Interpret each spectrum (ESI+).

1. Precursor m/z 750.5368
91.054 / 15 C7H7+
95.085 / 13 C7H11+
119.085 / 14 C9H11+
184.072 / 78 C5H15NO4P+
185.076 / 15
266.282 / 20 C18H36N+
361.271 / 31 C23H37O3+
364.259 / 18 C18H39NO4P+
387.287 / 100 C25H39O3+
390.274 / 20 C20H41NO4P+
Interpretation: Composition C43H77NO7P+; not identified further. Class: Glycerophospholipids. (p = 1.00). Observed at 3342 s.

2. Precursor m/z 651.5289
91.054 / 100 C7H7+
93.069 / 56 C7H9+
95.085 / 84 C7H11+
105.069 / 61 C8H9+
109.101 / 44 C8H13+
117.069 / 57 C9H9+
119.085 / 51 C9H11+
129.069 / 27 C10H9+
131.085 / 66 C10H11+
145.100 / 36 C11H13+
Interpretation: Likely formula C43H72O5 ([M+H-H2O]+, ion C43H71O4+). Class: Glycerolipids. (p = 0.95). Observed at 3350 s.

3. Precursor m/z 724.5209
107.085 / 5 C8H11+
119.085 / 8 C9H11+
129.053 / 5 C6H9O3+
133.100 / 5 C10H13+
184.072 / 14 C5H15NO4P+
203.178 / 12 C15H23+
266.282 / 16 C18H36N+
269.225 / 7 C20H29+
361.271 / 100 C23H37O3+
364.259 / 36 C18H39NO4P+
Interpretation: Composition C41H75NO7P+; not identified further. Class: Glycerophospholipids. (p = 1.00). Observed at 3353 s.

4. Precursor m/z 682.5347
93.069 / 12 C7H9+
95.085 / 22 C7H11+
105.069 / 9 C8H9+
107.085 / 10 C8H11+
109.101 / 10 C8H13+
119.085 / 9 C9H11+
121.100 / 11 C9H13+
133.100 / 12 C10H13+
337.272 / 100 C21H37O3+
385.270 / 11
Interpretation: Tentative: DG 18:2_22:6 (C43H68O5, [M+NH4]+). Double-bond positions are not determined. Observed at 3357 s.

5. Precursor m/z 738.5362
91.054 / 51 C7H7+
93.069 / 38 C7H9+
95.085 / 34 C7H11+
119.085 / 46 C9H11+
133.100 / 31 C10H13+
184.072 / 85 C5H15NO4P+
186.076 / 39
280.298 / 100 C19H38N+
361.272 / 40 C23H37O3+
378.274 / 33 C19H41NO4P+
Interpretation: Level 3: PC O-34:5 | C42H76NO7P | [M+H]+. Observed at 3363 s.

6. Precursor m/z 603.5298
95.085 / 77 C7H11+
97.101 / 44 C7H13+
109.101 / 55 C8H13+
111.116 / 25 C8H15+
121.100 / 59 C9H13+
135.116 / 57 C10H15+
149.132 / 26 C11H17+
247.240 / 23 C18H31+
265.251 / 48 C18H33O+
603.531 / 100 precursor
Interpretation: Likely formula C39H72O5 ([M+H-H2O]+, ion C39H71O4+). (p = 0.96). Observed at 3370 s.

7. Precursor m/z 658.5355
95.085 / 13 C7H11+
121.101 / 16 C9H13+
203.178 / 13 C15H23+
311.257 / 59 C19H35O3+
313.251 / 14 C22H33O+
337.272 / 100 C21H37O3+
363.287 / 22 C23H39O3+
387.287 / 31 C25H39O3+
623.482 / 12
641.503 / 14
Interpretation: Likely formula C41H68O5 ([M+NH4]+, ion C41H72NO5+). Class: Glycerolipids. (p = 0.99). Observed at 3389 s.

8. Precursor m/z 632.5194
95.085 / 16 C7H11+
109.100 / 8 C8H13+
119.085 / 10 C9H11+
131.085 / 14 C10H11+
145.100 / 13 C11H13+
201.162 / 16 C15H21+
267.209 / 12 C20H27+
285.220 / 9 C20H29O+
313.271 / 100 C19H37O3+
359.256 / 8 C23H35O3+
Interpretation: Likely formula C39H66O5 ([M+NH4]+, ion C39H70NO5+). Class: Glycerolipids. (p = 0.95). Observed at 3394 s.

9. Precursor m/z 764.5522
91.054 / 33 C7H7+
93.069 / 37 C7H9+
95.085 / 33 C7H11+
105.069 / 24 C8H9+
107.085 / 24 C8H11+
119.085 / 30 C9H11+
184.072 / 100 C5H15NO4P+
280.298 / 66 C19H38N+
378.275 / 26 C19H41NO4P+
387.287 / 81 C25H39O3+
Interpretation: ether phosphatidylcholine; PC O-36:6; C44H78NO7P; [M+H]+. Observed at 3404 s.

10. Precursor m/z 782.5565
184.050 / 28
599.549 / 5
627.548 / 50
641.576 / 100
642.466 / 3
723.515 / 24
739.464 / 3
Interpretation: Not annotated. Observed at 3414 s.

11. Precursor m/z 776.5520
91.054 / 9 C7H7+
93.069 / 10 C7H9+
95.085 / 6 C7H11+
105.069 / 8 C8H9+
119.085 / 8 C9H11+
131.085 / 8 C10H11+
184.072 / 13 C5H15NO4P+
294.314 / 22 C20H40N+
385.272 / 100 C25H37O3+
392.290 / 29 C20H43NO4P+
Interpretation: Composition C45H79NO7P+; not identified further. Class: Glycerophospholipids. (p = 1.00). Observed at 3441 s.

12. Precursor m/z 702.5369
95.085 / 4 C7H11+
109.101 / 3
121.101 / 3
135.116 / 3
265.251 / 3
266.283 / 8 C18H36N+
313.272 / 26 C19H37O3+
339.287 / 100 C21H39O3+
364.259 / 17 C18H39NO4P+
390.275 / 4
Interpretation: Composition C39H77NO7P+; not identified further. Class: Glycerophospholipids. (p = 0.99). Observed at 3441 s.

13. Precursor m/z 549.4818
95.085 / 100 C7H11+
97.101 / 42 C7H13+
109.101 / 63 C8H13+
111.116 / 19 C8H15+
121.101 / 43 C9H13+
123.116 / 37 C9H15+
135.116 / 40 C10H15+
137.132 / 22 C10H17+
149.132 / 18 C11H17+
549.484 / 63 precursor
Interpretation: Likely formula C35H66O5 ([M+H-H2O]+, ion C35H65O4+). Class: Glycerolipids. (p = 0.92). Observed at 3470 s.

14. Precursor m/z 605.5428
93.069 / 19 C7H9+
95.085 / 100 C7H11+
97.101 / 43 C7H13+
107.085 / 16 C8H11+
109.101 / 61 C8H13+
111.116 / 20 C8H15+
121.101 / 40 C9H13+
123.116 / 25 C9H15+
135.116 / 34 C10H15+
149.132 / 13 C11H17+
Interpretation: Likely formula C39H74O5 ([M+H-H2O]+, ion C39H73O4+). Class: Glycerolipids. (p = 0.95). Observed at 3506 s.

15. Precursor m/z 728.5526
95.085 / 6 C7H11+
109.100 / 3
123.116 / 3
294.313 / 10 C20H40N+
337.271 / 100 C21H37O3+
339.287 / 13 C21H39O3+
364.258 / 3
365.302 / 18 C23H41O3+
390.275 / 2
392.290 / 17 C20H43NO4P+
Interpretation: Composition C41H79NO7P+; not identified further. Class: Glycerophospholipids. (p = 1.00). Observed at 3507 s.

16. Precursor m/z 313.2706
95.085 / 69 C7H11+
97.101 / 18 C7H13+
103.075 / 11 C5H11O2+
109.101 / 42 C8H13+
117.090 / 5 C6H13O2+
123.116 / 18 C9H15+
137.132 / 6 C10H17+
239.235 / 5 C16H31O+
257.246 / 25 C16H33O2+
313.272 / 100 precursor
Interpretation: Composition C19H37O3+; not identified further. Class: Glycerolipids. (p = 1.00). Observed at 3508 s.

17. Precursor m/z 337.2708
93.069 / 16 C7H9+
95.085 / 71 C7H11+
97.101 / 20 C7H13+
107.085 / 18 C8H11+
109.101 / 46 C8H13+
121.100 / 20 C9H13+
123.116 / 26 C9H15+
133.100 / 17 C10H13+
263.235 / 23 C18H31O+
337.272 / 100 precursor
Interpretation: Composition C21H37O3+; not identified further. (p = 1.00). Observed at 3510 s.

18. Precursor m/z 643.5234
95.085 / 19 C7H11+
189.162 / 29 C14H21+
201.162 / 18 C15H21+
203.178 / 41 C15H23+
259.241 / 20 C19H31+
269.224 / 61 C20H29+
287.235 / 100 C20H31O+
313.250 / 48 C22H33O+
339.287 / 59 C21H39O3+
643.525 / 91 precursor
Interpretation: Likely formula C41H70O5 ([M+H]+, ion C41H71O5+). Class: Glycerolipids. (p = 0.99). Observed at 3517 s.

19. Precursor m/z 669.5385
95.085 / 15 C7H11+
109.101 / 12 C8H13+
121.100 / 11 C9H13+
201.162 / 17 C15H21+
215.178 / 14 C16H23+
295.240 / 13 C22H31+
313.251 / 79 C22H33O+
339.287 / 53 C21H39O3+
387.287 / 22 C25H39O3+
669.541 / 100 precursor
Interpretation: Tentative composition C43H73O5+. Observed at 3521 s.

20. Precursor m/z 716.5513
95.085 / 7 C7H11+
184.072 / 100 C5H15NO4P+
266.282 / 11 C18H36N+
280.298 / 9 C19H38N+
313.272 / 8 C19H37O3+
339.287 / 66 C21H39O3+
353.303 / 62 C22H41O3+
364.258 / 9 C18H39NO4P+
367.318 / 6 C23H43O3+
378.274 / 10 C19H41NO4P+
Interpretation: Level 3: PC O-32:2 | C40H78NO7P | [M+H]+. Only the total of carbons and double bonds is known. Observed at 3521 s.

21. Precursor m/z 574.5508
95.085 / 5 C7H11+
109.100 / 3
250.251 / 13 C17H32N+
262.251 / 100 C18H32N+
280.261 / 15 C18H34NO+
Interpretation: Composition C38H72NO2+; not identified further. Class: Fatty Acyls. (p = 1.00). Observed at 3529 s.

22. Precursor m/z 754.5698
95.085 / 15 C7H11+
109.101 / 9 C8H13+
266.283 / 12 C18H36N+
294.314 / 10 C20H40N+
363.287 / 67 C23H39O3+
364.259 / 18 C18H39NO4P+
365.303 / 28 C23H41O3+
367.318 / 12 C23H43O3+
391.318 / 100 C25H43O3+
392.290 / 12 C20H43NO4P+
Interpretation: Composition C43H81NO7P+; not identified further. (p = 1.00). Observed at 3530 s.

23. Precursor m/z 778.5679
91.054 / 6 C7H7+
93.069 / 6 C7H9+
95.085 / 8 C7H11+
119.085 / 8 C9H11+
133.100 / 7 C10H13+
184.072 / 9 C5H15NO4P+
294.314 / 17 C20H40N+
359.256 / 8 C23H35O3+
387.287 / 100 C25H39O3+
392.290 / 26 C20H43NO4P+
Interpretation: Composition C45H81NO7P+; not identified further. Class: Glycerophospholipids. (p = 1.00). Observed at 3538 s.

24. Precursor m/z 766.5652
95.085 / 3
119.085 / 5 C9H11+
121.100 / 3
184.072 / 100 C5H15NO4P+
185.076 / 9
186.076 / 10
203.178 / 4 C15H23+
308.329 / 8 C21H42N+
361.272 / 16 C23H37O3+
406.306 / 9 C21H45NO4P+
Interpretation: ether phosphatidylcholine; PC O-36:5; C44H80NO7P; [M+H]+. Observed at 3558 s.

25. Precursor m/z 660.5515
95.086 / 19 C7H11+
107.085 / 14 C8H11+
121.101 / 14 C9H13+
145.100 / 11 C11H13+
201.163 / 17 C15H21+
267.209 / 12 C20H27+
313.272 / 100 C19H37O3+
341.303 / 82 C21H41O3+
359.257 / 12 C23H35O3+
387.286 / 23 C25H39O3+
Interpretation: diacylglycerol; DG 38:5; C41H70O5; [M+NH4]+. Observed at 3568 s.

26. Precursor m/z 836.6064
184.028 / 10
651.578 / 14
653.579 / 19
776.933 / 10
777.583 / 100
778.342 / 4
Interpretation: No confident match or formula. Observed at 3575 s.

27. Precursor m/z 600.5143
95.085 / 13 C7H11+
109.101 / 10 C8H13+
123.116 / 7 C9H15+
211.204 / 17 C14H27O+
239.235 / 6 C16H31O+
327.251 / 78 C19H35O4+
355.282 / 100 C21H39O4+
383.314 / 7 C23H43O4+
495.438 / 21 C31H59O4+
523.469 / 19 C33H63O4+
Interpretation: Likely formula C35H66O6 ([M+NH4]+, ion C35H70NO6+). Class: Glycerolipids. (p = 0.97). Observed at 3580 s.

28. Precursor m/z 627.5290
93.069 / 31 C7H9+
95.085 / 83 C7H11+
97.101 / 30 C7H13+
109.101 / 57 C8H13+
121.101 / 60 C9H13+
135.116 / 47 C10H15+
264.268 / 47
289.251 / 59 C20H33O+
290.254 / 41
627.529 / 100 precursor
Interpretation: Likely formula C41H72O5 ([M+H-H2O]+, ion C41H71O4+). Class: Glycerolipids. (p = 0.93). Observed at 3586 s.

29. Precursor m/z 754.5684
363.286 / 28
364.259 / 21 C18H39NO4P+
390.276 / 4
391.337 / 9
392.281 / 100
393.264 / 4
420.386 / 5
613.558 / 14
695.484 / 4
736.564 / 19
Interpretation: Composition C43H81NO7P+; not identified further. Class: Glycerophospholipids. (p = 1.00). Observed at 3589 s.

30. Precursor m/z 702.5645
95.085 / 38 C7H11+
109.101 / 28 C8H13+
121.101 / 31 C9H13+
135.116 / 23 C10H15+
261.220 / 28 C18H29O+
263.235 / 20 C18H31O+
339.287 / 89 C21H39O3+
405.298 / 74 C25H41O4+
407.313 / 100 C25H43O4+
597.484 / 37 C39H65O4+
Interpretation: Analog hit: DG 36:5 | [M+NH4]+ | delta +70.0419 | +C4H6O. Formula C43H72O6, [M+NH4]+. Treat the relationship as a lead only. Observed at 3591 s.

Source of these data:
Organism or sample type: Mus musculus
Preparation in this study: Modified Folch chloroform-methanol-water extraction; lipid layer in methanol; nanoUPLC HSS T3 column, 90 min gradient; Velos Orbitrap, HCD and CID, positive mode.
Sample: material: lung; method: LC-MS/MS lipidomics, HSS T3 column, Velos Orbitrap, positive mode; strain: C57BL/6J
Project: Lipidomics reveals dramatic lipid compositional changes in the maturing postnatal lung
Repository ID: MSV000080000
